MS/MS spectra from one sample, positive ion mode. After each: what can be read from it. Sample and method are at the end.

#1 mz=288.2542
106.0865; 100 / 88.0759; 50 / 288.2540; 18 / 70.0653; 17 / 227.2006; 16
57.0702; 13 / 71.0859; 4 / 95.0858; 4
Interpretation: Main product ions: 106.0865 C4H12NO2+, 88.0759 C4H10NO+. Neutral formula C16H33NO3 ([M+H]+); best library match Lauryl diethanolamide, SMILES C(O)CN(CCO)C(=O)CCCCCCCCCCC. Chain isomers are possible. Belongs to Lipids and lipid-like molecules / Fatty Acyls. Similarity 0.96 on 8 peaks. RT = 6.8 min

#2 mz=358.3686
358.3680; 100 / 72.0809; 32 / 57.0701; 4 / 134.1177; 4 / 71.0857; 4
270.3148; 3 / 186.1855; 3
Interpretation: Assigned ions: 270.3148 C18H40N+, 186.1855 C11H24NO+, 134.1177 C6H16NO2+, 72.0809 C4H10N+, 71.0857 C5H11+, 57.0701 C4H9+. Ion formula C22H48NO2+; adduct and structure open. Estimated probability 0.98. RT = 6.8 min.
Candidates, with the chance of each: 2-(2-hexadecoxyethoxy)-N,N-dimethylethanamine, CCCCCCCCCCCCCCCCOCCOCCN(C)C as [M+H]+ 17%; behenic-acid, CCCCCCCCCCCCCCCCCCCCCC(=O)O as [M+NH4]+ 4%; none of these 79%

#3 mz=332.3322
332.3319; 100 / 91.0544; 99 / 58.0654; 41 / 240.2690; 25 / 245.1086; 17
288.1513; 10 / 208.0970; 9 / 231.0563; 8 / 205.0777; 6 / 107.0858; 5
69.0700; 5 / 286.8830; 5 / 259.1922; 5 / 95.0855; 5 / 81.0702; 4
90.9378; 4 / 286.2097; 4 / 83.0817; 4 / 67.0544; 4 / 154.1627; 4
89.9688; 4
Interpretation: Assigned ions: 91.0544 C7H7+, 58.0654 C3H8N+. [M]+ of C23H42N: Benzyl-dimethyl-tetradecylammonium, CCCCCCCCCCCCCC[N+](C)(C)Cc1ccccc1, or an isomer much like it. Class: Benzene and substituted derivatives. Estimated probability 0.93. RT = 6.9 min.
Candidates for C23H42N [M]+, with the chance of each: Benzyl-dimethyl-tetradecylammonium, CCCCCCCCCCCCCC[N+](C)(C)Cc1ccccc1 93%; none of these 7%

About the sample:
Source: Mus musculus
Mass spectrometer: Q Exactive
Study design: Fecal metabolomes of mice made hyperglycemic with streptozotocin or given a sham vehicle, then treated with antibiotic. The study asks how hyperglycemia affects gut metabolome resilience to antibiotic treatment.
Method: Q Exactive
Material: feces
Strain: C57BL/6J
Study: Hyperglycemic Gut Antibiotic Resilience
